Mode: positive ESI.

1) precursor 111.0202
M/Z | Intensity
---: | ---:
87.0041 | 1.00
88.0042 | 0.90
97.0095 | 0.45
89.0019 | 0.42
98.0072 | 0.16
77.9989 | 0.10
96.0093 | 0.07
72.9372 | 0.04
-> Unknown. RT 353 s.

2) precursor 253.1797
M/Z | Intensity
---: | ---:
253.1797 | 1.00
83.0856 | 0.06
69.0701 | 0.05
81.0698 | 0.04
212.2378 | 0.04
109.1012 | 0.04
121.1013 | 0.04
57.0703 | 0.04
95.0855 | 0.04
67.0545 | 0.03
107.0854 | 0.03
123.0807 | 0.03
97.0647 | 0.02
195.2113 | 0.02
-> Ion formula C15H25O3+; adduct and structure open. (p = 0.99). RT 354 s.
Peak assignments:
- 57.0703 C4H9+
- 67.0545 C5H7+
- 69.0701 C5H9+
- 81.0698 C6H9+
- 83.0856 C6H11+
- 95.0855 C7H11+
- 97.0647 C6H9O+
- 107.0854 C8H11+
- 109.1012 C8H13+
- 121.1013 C9H13+
- 123.0807 C8H11O+
- 253.1797 precursor

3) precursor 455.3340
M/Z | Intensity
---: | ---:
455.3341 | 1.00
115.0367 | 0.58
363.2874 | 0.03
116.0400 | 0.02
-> Ion C24H48NaO6+, likely [M+Na]+ of C24H48O6; structure open. (p = 0.98). RT 357 s.
Peak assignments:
- 115.0367 C3H8NaO3+
- 363.2874 C21H40NaO3+ loss of C3H8O3
- 455.3341 precursor

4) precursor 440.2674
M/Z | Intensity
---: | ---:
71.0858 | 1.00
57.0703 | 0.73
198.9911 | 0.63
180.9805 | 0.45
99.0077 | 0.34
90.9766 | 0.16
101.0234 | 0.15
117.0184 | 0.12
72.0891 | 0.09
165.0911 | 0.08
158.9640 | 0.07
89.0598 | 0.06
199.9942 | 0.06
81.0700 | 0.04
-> C20H38O7S, seen as [M+NH4]+. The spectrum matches Docusate, CCCCC(CC)COC(=O)CC(C(=O)OCC(CC)CCCC)S(=O)(=O)O (MSI level 2). Isomers are not excluded. RT 358 s.
Peak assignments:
- 57.0703 C4H9+
- 71.0858 C5H11+
- 99.0077 C4H3O3+
- 101.0234 C4H5O3+
- 117.0184 C4H5O4+
- 180.9805 C4H5O6S+
- 198.9911 C4H7O7S+

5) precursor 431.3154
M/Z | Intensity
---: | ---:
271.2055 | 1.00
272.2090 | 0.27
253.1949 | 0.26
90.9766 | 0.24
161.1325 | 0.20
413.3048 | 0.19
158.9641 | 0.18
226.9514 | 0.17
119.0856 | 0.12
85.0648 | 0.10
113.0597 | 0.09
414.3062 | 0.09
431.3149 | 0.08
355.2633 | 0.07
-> Ion formula C27H43O4+; adduct and structure open. Class: Steroids and steroid derivatives. (p = 1.00). RT 359 s.
Peak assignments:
- 85.0648 C5H9O+
- 113.0597 C6H9O2+
- 119.0856 C9H11+
- 161.1325 C12H17+
- 253.1949 C19H25+
- 271.2055 C19H27O+
- 355.2633 C24H35O2+ loss of C3H8O2
- 413.3048 C27H41O3+ loss of H2O
- 431.3149 precursor

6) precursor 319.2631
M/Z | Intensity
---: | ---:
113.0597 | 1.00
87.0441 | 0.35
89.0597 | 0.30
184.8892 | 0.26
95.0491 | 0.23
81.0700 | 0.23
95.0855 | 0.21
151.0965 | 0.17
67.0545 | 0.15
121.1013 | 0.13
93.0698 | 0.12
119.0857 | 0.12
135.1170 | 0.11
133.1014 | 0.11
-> Ion formula C21H35O2+; adduct and structure open. (p = 0.98). RT 361 s.
Peak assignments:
- 67.0545 C5H7+
- 81.0700 C6H9+
- 87.0441 C4H7O2+
- 93.0698 C7H9+
- 95.0491 C6H7O+
- 95.0855 C7H11+
- 113.0597 C6H9O2+
- 119.0857 C9H11+
- 121.1013 C9H13+
- 133.1014 C10H13+
- 135.1170 C10H15+

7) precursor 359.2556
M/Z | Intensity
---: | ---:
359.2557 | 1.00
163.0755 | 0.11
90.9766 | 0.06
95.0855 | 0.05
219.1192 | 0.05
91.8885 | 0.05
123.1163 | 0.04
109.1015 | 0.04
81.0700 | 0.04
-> Ion formula C21H36NaO3+; adduct and structure open. Another ion of the same compound would help confirm this. (p = 0.97). RT 361 s.
Peak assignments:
- 81.0700 C6H9+
- 95.0855 C7H11+
- 109.1015 C8H13+
- 123.1163 C9H15+
- 163.0755 C10H11O2+
- 359.2557 precursor

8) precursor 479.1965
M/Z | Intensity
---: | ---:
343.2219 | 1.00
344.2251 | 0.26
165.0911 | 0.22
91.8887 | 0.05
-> No annotation. RT 366 s.

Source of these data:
Source: Homo sapiens
Instrument: Q Exactive
This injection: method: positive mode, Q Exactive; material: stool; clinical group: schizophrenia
Project: Schizophrenia and aging study
Tags: Metabolomics, Stool, LC/MS
MassIVE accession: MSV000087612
